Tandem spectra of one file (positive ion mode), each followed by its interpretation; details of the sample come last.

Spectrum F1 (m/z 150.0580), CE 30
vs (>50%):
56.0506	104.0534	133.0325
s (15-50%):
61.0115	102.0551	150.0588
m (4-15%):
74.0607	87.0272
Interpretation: Neutral formula C5H11NO2S ([M+H]+); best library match Methionine, SMILES CSCCC(N)C(=O)O. Stereochemistry is not determined. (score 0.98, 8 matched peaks). RT 1.7 min.
Peaks:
- 56.0506 C3H6N+
- 61.0115 C2H5S+
- 74.0607 C3H8NO+
- 87.0272 C4H7S+
- 102.0551 C4H8NO2+
- 104.0534 C4H10NS+
- 133.0325 C5H9O2S+
- 150.0588 C5H12NO2S+ (precursor)

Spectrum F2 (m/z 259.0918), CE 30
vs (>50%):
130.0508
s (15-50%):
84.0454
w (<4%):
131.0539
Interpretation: The ion is C10H15N2O6+. Class: Carboxylic acids and derivatives. Confidence 1.00. RT 1.9 min.
Peaks:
- 84.0454 C4H6NO+
- 130.0508 C5H8NO3+

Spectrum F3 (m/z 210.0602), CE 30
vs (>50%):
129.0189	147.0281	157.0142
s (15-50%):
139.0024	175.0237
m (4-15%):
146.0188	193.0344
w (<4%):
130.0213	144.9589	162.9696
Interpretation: C6H8O7, seen as [M+NH4]+. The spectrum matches Citric acid, C(C(=O)O)C(O)(CC(=O)O)C(=O)O (MSI level 2). (Organic acids and derivatives / Carboxylic acids and derivatives). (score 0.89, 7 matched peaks). RT 1.8 min.
Peaks:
- 129.0189 C5H5O4+
- 157.0142 C6H5O5+
- 175.0237 C6H7O6+
- 193.0344 C6H9O7+

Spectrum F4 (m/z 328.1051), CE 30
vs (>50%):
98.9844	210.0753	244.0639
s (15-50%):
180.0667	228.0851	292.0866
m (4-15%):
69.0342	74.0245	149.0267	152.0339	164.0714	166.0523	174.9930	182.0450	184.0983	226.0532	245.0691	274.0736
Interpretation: Likely formula C11H21NO8S ([M+H]+, ion C11H22NO8S+). Class: Carboxylic acids and derivatives. Confidence 0.92. RT 1.9 min.
Peaks:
- 69.0342 C4H5O+
- 74.0245 C2H4NO2+
- 149.0267 C5H9O3S+
- 152.0339 C7H6NO3+
- 164.0714 C9H10NO2+
- 180.0667 C9H10NO3+
- 182.0450 C8H8NO4+
- 184.0983 C9H14NO3+
- 226.0532 C10H12NO3S+
- 244.0639 C10H14NO4S+
- 292.0866 C11H18NO6S+
Chance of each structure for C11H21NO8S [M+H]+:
- CS(=O)CCC(NCC(=O)C(O)C(O)C(O)CO)C(=O)O (in silico): 13%
- something else: 87%

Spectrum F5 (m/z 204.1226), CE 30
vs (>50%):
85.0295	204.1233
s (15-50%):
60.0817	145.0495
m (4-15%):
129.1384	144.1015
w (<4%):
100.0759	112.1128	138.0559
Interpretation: The ion is C9H18NO4+. Class: Carboxylic acids and derivatives. Confidence 1.00. RT 1.5 min.
Peaks:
- 60.0817 C3H10N+
- 85.0295 C4H5O2+
- 144.1015 C7H14NO2+
- 145.0495 C6H9O4+
- 204.1233 C9H18NO4+ (precursor)

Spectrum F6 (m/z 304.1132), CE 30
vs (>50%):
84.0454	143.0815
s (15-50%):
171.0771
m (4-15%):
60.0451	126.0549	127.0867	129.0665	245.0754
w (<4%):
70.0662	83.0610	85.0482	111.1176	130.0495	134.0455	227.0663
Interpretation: Likely formula C11H17N3O7 ([M+H]+, ion C11H18N3O7+). Class: Carboxylic acids and derivatives. Confidence 0.99. RT 1.8 min.
Peaks:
- 60.0451 C2H6NO+
- 84.0454 C4H6NO+
- 126.0549 C6H8NO2+
- 127.0867 C6H11N2O+
- 129.0665 C5H9N2O2+
- 143.0815 C6H11N2O2+
- 171.0771 C7H11N2O3+
Chance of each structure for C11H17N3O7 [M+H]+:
- CC(=O)NC(CCC(N)=O)C(=O)NC(CC(=O)O)C(=O)O (in silico): 16%
- CC(=O)NC(=O)CCC(N)C(=O)NC(CC(=O)O)C(=O)O (in silico): 5%
- something else: 79%

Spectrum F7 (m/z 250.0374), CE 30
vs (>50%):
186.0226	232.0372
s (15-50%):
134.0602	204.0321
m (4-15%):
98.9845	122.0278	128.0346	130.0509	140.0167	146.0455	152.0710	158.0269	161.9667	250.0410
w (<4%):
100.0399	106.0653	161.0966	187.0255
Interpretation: Likely formula C8H11NO6S ([M+H]+, ion C8H12NO6S+). Class: Carboxylic acids and derivatives. Confidence 0.93. RT 1.8 min.
Peaks:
- 122.0278 C3H8NO2S+
- 128.0346 C5H6NO3+
- 130.0509 C5H8NO3+
- 134.0602 C8H8NO+
- 140.0167 C6H6NOS+
- 146.0455 C5H8NO4+
- 152.0710 C8H10NO2+
- 158.0269 C6H8NO2S+
- 186.0226 C7H8NO3S+
- 250.0410 C8H12NO6S+ (precursor)
Chance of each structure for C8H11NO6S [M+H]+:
- O=C(O)CCC(=NC(CS)C(=O)O)C(=O)O (in silico): 9%
- 2-(2-carboxyethyl)-1,3-thiazolidine-2,4-dicarboxylic acid, O=C(O)CCC1(C(=O)O)NC(C(=O)O)CS1: 7%
- O=C(CCC(=O)C(=O)O)NC(CS)C(=O)O (in silico): 3%
- something else: 81%

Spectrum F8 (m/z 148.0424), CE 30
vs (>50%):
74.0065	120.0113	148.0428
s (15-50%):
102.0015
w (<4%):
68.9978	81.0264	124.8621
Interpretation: The ion is C5H10NO2S+. Class: Carboxylic acids and derivatives. Confidence 0.99. RT 1.8 min.
Peaks:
- 68.9978 C3HO2+
- 74.0065 C2H4NS+
- 102.0015 C3H4NOS+
- 120.0113 C3H6NO2S+
- 148.0428 C5H10NO2S+ (precursor)

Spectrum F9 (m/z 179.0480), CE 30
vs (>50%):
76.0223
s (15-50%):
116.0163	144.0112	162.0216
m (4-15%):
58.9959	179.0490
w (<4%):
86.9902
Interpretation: [M+H]+ of Cys-gly (C5H10N2O3S); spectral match. NC(CS)C(O)=NCC(=O)O Stereochemistry is not determined. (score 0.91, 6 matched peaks). RT 1.6 min.
Peaks:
- 58.9959 C2H3S+
- 76.0223 C2H6NS+
- 86.9902 C3H3OS+
- 116.0163 C4H6NOS+
- 144.0112 C5H6NO2S+
- 162.0216 C5H8NO3S+
- 179.0490 C5H11N2O3S+ (precursor)

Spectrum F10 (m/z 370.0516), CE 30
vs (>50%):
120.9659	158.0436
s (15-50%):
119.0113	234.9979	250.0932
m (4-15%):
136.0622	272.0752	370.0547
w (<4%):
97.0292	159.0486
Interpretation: Putatively adenosine 5'-monophosphate (C10H14N5O7P, [M+Na]+): Nc1ncnc2c1ncn2C1OC(COP(=O)(O)O)C(O)C1O Stereochemistry is not determined. Compound class: Nucleosides, nucleotides, and analogues / Purine nucleotides. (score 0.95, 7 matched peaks). RT 1.5 min.
Peaks:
- 97.0292 C5H5O2+
- 136.0622 C5H6N5+ protonated adenine
- 370.0547 C10H14N5NaO7P+ (precursor)

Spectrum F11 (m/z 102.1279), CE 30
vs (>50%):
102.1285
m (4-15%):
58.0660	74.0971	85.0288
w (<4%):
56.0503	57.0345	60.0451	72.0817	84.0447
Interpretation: Likely formula C6H15N ([M+H]+, ion C6H16N+). Class: Organonitrogen compounds. Confidence 0.97. RT 1.7 min.
Peaks:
- 58.0660 C3H8N+
- 72.0817 C4H10N+
- 74.0971 C4H12N+
- 102.1285 C6H16N+ (precursor)
Chance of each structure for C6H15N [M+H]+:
- Triethylamine, CCN(CC)CC: 52%
- hexylamine, CCCCCCN: 5%
- something else: 43%

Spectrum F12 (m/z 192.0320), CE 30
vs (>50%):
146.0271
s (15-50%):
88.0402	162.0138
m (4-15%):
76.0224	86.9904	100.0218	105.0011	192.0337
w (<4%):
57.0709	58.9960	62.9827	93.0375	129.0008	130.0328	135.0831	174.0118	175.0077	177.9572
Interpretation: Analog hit: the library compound | CC(NC(CS)C(=O)O)C(=O)O | [M+H]+ | delta -2.0157 | -H2. Likely C6H9NO4S, observed as [M+H]+. Probably two fewer hydrogens (one more ring or double bond); the site is not known. The scaffold is a hypothesis. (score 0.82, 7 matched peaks). RT 1.5 min.
Peaks:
- 58.9960 C2H3S+
- 76.0224 C2H6NS+
- 86.9904 C3H3OS+
- 88.0402 C3H6NO2+
- 100.0218 C4H6NS+
- 105.0011 C3H5O2S+
- 129.0008 C5H5O2S+
- 146.0271 C5H8NO2S+
- 192.0337 C6H10NO4S+ (precursor)

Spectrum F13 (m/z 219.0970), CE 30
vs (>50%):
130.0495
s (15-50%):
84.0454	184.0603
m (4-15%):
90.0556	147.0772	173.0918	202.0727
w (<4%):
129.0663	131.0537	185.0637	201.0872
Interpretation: Likely formula C8H14N2O5 ([M+H]+, ion C8H15N2O5+). Class: Carboxylic acids and derivatives. Confidence 0.98. RT 1.7 min.
Peaks:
- 84.0454 C4H6NO+
- 90.0556 C3H8NO2+
- 130.0495 C5H8NO3+
- 147.0772 C5H11N2O3+
- 173.0918 C7H13N2O3+
- 184.0603 C8H10NO4+
- 202.0727 C8H12NO5+
Chance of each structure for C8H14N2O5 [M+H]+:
- N-lactoylglutamine, CC(O)C(=O)NC(CCC(N)=O)C(=O)O: 49%
- something else: 51%

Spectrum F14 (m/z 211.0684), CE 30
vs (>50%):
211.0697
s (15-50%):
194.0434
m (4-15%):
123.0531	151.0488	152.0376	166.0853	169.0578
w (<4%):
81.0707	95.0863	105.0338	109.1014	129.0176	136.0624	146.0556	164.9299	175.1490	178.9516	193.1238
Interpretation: [M+Na]+ of C7H12N2O4: Aceglutamide, CC(=O)NC(CCC(N)=O)C(=O)O. Class: Carboxylic acids and derivatives. Confidence 0.94. RT 1.6 min.
Peaks:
- 95.0863 C7H11+
- 105.0338 C7H5O+
- 123.0531 C4H8N2NaO+
- 151.0488 C5H8N2NaO2+
- 194.0434 C7H9NNaO4+
- 211.0697 C7H12N2NaO4+ (precursor)
Chance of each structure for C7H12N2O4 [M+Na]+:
- Aceglutamide, CC(=O)NC(CCC(N)=O)C(=O)O: 94%
- something else: 6%

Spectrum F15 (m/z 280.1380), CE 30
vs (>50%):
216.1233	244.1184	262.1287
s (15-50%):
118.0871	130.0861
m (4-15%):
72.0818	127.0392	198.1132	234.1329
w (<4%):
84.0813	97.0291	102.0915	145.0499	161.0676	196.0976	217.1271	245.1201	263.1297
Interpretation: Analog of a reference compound (CC(C)CC(NC(C=O)C(O)C(O)C(O)CO)C(=O)O); mass difference -14.0157, -CH2. Formula C11H21NO7, [M+H]+. The scaffold is a hypothesis. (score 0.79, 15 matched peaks). RT 1.7 min.
Peaks:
- 72.0818 C4H10N+
- 97.0291 C5H5O2+
- 118.0871 C5H12NO2+
- 127.0392 C6H7O3+
- 196.0976 C10H14NO3+
- 198.1132 C10H16NO3+
- 216.1233 C10H18NO4+
- 244.1184 C11H18NO5+
- 262.1287 C11H20NO6+

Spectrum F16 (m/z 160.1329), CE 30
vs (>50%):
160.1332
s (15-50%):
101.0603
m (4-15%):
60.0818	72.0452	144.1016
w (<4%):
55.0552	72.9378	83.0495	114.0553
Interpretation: The ion is C8H18NO2+. Confidence 1.00. RT 1.5 min.
Peaks:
- 55.0552 C4H7+
- 60.0818 C3H10N+
- 72.0452 C3H6NO+
- 83.0495 C5H7O+
- 101.0603 C5H9O2+
- 144.1016 C7H14NO2+
- 160.1332 C8H18NO2+ (precursor)

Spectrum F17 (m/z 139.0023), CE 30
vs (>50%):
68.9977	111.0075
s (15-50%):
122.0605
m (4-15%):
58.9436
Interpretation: The ion is C6H3O4+. Possibly formed in the source. Confidence 0.99. RT 1.8 min.
Peaks:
- 68.9977 C3HO2+
- 111.0075 C5H3O3+

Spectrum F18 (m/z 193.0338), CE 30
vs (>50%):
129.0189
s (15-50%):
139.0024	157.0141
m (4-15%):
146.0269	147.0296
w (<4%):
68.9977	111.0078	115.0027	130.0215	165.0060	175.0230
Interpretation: [M+H]+, C6H8O7, O=C(O)CC(O)(CC(=O)O)C(=O)O, Citric acid [level 2] A positional isomer or stereoisomer could give the same spectrum. Belongs to Carboxylic acids and derivatives. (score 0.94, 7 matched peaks). RT 1.8 min.
Peaks:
- 68.9977 C3HO2+
- 111.0078 C5H3O3+
- 115.0027 C4H3O4+
- 129.0189 C5H5O4+
- 147.0296 C5H7O5+
- 157.0141 C6H5O5+

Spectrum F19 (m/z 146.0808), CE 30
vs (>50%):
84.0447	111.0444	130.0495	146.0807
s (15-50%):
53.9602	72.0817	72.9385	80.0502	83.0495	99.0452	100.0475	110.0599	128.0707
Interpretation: The ion is C6H12NO3+. Confidence 0.95. RT 1.9 min.
Peaks:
- 72.0817 C4H10N+
- 80.0502 C5H6N+
- 83.0495 C5H7O+
- 84.0447 C4H6NO+
- 99.0452 C5H7O2+
- 110.0599 C6H8NO+
- 111.0444 C6H7O2+
- 128.0707 C6H10NO2+
- 130.0495 C5H8NO3+
- 146.0807 C6H12NO3+ (precursor)

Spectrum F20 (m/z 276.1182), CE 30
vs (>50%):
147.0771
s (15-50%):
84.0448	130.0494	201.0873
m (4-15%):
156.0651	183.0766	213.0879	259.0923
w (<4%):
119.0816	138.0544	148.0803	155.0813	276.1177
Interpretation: The ion is C10H18N3O6+. Class: Carboxylic acids and derivatives. Confidence 1.00. RT 1.7 min.
Peaks:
- 84.0448 C4H6NO+
- 130.0494 C5H8NO3+
- 147.0771 C5H11N2O3+
- 156.0651 C7H10NO3+
- 183.0766 C8H11N2O3+
- 201.0873 C8H13N2O4+
- 213.0879 C9H13N2O4+
- 259.0923 C10H15N2O6+
- 276.1177 C10H18N3O6+ (precursor)

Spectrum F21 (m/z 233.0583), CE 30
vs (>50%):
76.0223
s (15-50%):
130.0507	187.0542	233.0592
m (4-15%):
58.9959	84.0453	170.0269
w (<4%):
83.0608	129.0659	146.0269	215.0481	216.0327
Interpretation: The ion is C8H13N2O4S+. Class: Carboxylic acids and derivatives. Confidence 1.00. RT 1.7 min.
Peaks:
- 58.9959 C2H3S+
- 76.0223 C2H6NS+
- 84.0453 C4H6NO+
- 130.0507 C5H8NO3+
- 170.0269 C7H8NO2S+
- 187.0542 C7H11N2O2S+
- 233.0592 C8H13N2O4S+ (precursor)

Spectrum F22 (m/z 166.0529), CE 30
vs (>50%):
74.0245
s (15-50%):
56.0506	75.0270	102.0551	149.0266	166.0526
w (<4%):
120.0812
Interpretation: [M+H]+, C5H11NO3S, CS(=O)CCC(N)C(=O)O, Methionine sulfoxide [level 2]. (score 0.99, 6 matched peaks). RT 1.7 min.
Peaks:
- 56.0506 C3H6N+
- 74.0245 C2H4NO2+
- 102.0551 C4H8NO2+
- 149.0266 C5H9O3S+
- 166.0526 C5H12NO3S+ (precursor)

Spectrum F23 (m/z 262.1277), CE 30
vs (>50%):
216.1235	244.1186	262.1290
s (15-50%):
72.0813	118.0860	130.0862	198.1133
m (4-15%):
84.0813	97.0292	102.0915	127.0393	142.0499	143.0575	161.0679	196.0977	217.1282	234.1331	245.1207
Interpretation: The ion is C11H20NO6+. Class: Carboxylic acids and derivatives. Confidence 1.00. RT 1.7 min.
Peaks:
- 72.0813 C4H10N+
- 84.0813 C5H10N+
- 97.0292 C5H5O2+
- 102.0915 C5H12NO+
- 118.0860 C5H12NO2+
- 127.0393 C6H7O3+
- 130.0862 C6H12NO2+
- 142.0499 C6H8NO3+
- 196.0977 C10H14NO3+
- 198.1133 C10H16NO3+
- 216.1235 C10H18NO4+
- 244.1186 C11H18NO5+
- 262.1290 C11H20NO6+ (precursor)
Chance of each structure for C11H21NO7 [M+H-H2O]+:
- N-(1-Deoxy-1-fructosyl)valine, CC(C)C(NCC1(O)OC(CO)C(O)C1O)C(=O)O: 15%
- CC(C)C(NCC(=O)C(O)C(O)C(O)CO)C(=O)O: 10%
- N-(1-deoxy-fructopyranos-1-yl)-valine betaine, CC(C)C(NCC1(O)OCC(O)C(O)C1O)C(=O)O: 4%
- something else: 71%

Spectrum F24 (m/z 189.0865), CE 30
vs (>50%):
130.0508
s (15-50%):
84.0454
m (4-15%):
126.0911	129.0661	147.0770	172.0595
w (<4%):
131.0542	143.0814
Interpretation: Putatively Aceglutamide (C7H12N2O4, [M+H]+): CC(=O)NC(CCC(N)=O)C(=O)O Stereochemistry is not determined. Compound class: Organic acids and derivatives / Carboxylic acids and derivatives. RT 1.6 min.
Peaks:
- 84.0454 C4H6NO+
- 129.0661 C5H9N2O2+
- 130.0508 C5H8NO3+
- 143.0814 C6H11N2O2+
- 147.0770 C5H11N2O3+

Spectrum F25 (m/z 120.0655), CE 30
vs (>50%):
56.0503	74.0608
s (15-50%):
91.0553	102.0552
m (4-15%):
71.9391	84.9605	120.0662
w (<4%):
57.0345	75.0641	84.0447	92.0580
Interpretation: Likely formula C4H9NO3 ([M+H]+, ion C4H10NO3+). Class: Carboxylic acids and derivatives. Confidence 0.99. RT 1.5 min.
Peaks:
- 56.0503 C3H6N+
- 74.0608 C3H8NO+
- 102.0552 C4H8NO2+
- 120.0662 C4H10NO3+ (precursor)
Chance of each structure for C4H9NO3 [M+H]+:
- threonine, CC(O)C(N)C(=O)O: 16%
- something else: 84%

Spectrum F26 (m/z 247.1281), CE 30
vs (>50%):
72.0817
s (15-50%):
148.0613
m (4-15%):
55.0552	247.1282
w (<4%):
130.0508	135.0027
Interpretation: Level 2: Val-Glu | C10H18N2O5 | [M+H]+ | CC(C)C(N)C(=O)NC(CCC(=O)O)C(=O)O No standard was run, so an isomer is possible. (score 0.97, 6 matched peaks). RT 1.8 min.
Peaks:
- 55.0552 C4H7+
- 72.0817 C4H10N+ valine immonium
- 130.0508 C5H8NO3+
- 148.0613 C5H10NO4+
- 247.1282 C10H19N2O5+ (precursor)

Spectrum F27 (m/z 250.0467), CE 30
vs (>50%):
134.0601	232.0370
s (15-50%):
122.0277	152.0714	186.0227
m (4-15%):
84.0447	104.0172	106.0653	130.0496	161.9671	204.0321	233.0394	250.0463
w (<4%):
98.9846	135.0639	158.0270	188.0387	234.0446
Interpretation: Likely formula C8H12NO6P ([M+H]+, ion C8H13NO6P+). Confidence 0.91. RT 1.7 min.
Peaks:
- 84.0447 C4H6NO+
- 106.0653 C7H8N+
- 130.0496 C5H8NO3+
- 134.0601 C8H8NO+
- 152.0714 C8H10NO2+
- 232.0370 C8H11NO5P+
- 250.0463 C8H13NO6P+ (precursor)
Chance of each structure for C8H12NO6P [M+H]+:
- Pyridoxine phosphate, Cc1ncc(COP(=O)(O)O)c(CO)c1O: 47%
- Cc1ccc(C(=O)O)n1CCOP(=O)(O)O (in silico): 3%
- something else: 50%

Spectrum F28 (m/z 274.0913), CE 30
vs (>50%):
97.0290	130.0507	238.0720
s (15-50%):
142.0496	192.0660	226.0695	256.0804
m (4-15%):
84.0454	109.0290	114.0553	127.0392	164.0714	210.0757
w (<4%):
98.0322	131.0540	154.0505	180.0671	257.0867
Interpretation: The ion is C11H16NO7+. Class: Carboxylic acids and derivatives. Confidence 0.99. RT 1.8 min.
Peaks:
- 84.0454 C4H6NO+
- 97.0290 C5H5O2+
- 109.0290 C6H5O2+
- 114.0553 C5H8NO2+
- 127.0392 C6H7O3+
- 130.0507 C5H8NO3+
- 142.0496 C6H8NO3+
- 164.0714 C9H10NO2+
- 192.0660 C10H10NO3+
- 238.0720 C11H12NO5+
Chance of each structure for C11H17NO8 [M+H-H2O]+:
- N-Fructosyl pyroglutamate, O=C(O)C1CCC(=O)N1CC1(O)OC(CO)C(O)C1O: 12%
- O=C(O)C1CCC(=O)N1CC1(O)OCC(O)C(O)C1O: 7%
- O=C(CN1C(=O)CCC1C(=O)O)C(O)C(O)C(O)CO: 4%
- something else: 77%

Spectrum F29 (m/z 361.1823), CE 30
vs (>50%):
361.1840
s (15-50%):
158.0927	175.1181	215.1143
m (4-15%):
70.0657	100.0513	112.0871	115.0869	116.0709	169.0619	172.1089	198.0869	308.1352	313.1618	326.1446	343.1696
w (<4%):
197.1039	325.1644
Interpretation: Likely formula C13H24N6O6 ([M+H]+, ion C13H25N6O6+). Confidence 0.93. RT 1.5 min.
Peaks:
- 70.0657 C4H8N+
- 100.0513 C3H6N3O+
- 112.0871 C5H10N3+
- 115.0869 C5H11N2O+
- 116.0709 C5H10NO2+
- 158.0927 C6H12N3O2+
- 169.0619 C7H9N2O3+
- 172.1089 C7H14N3O2+
- 197.1039 C8H13N4O2+
- 198.0869 C6H10N6O2+•
- 215.1143 C8H15N4O3+
- 313.1618 C12H21N6O4+
- 361.1840 C13H25N6O6+ (precursor)

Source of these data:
Organism: Homo sapiens
Acquired on: Agilent 6545 QTOF
Run details: genotype: control (empty vector); strain: MDA-MB-231; extract: 80% methanol; material: breast cancer cells; chromatography: Reversed phase; Agilent InfityLab Poroshell 120 SB-C18 (100 x 2.1mm, 2.7um)
Title: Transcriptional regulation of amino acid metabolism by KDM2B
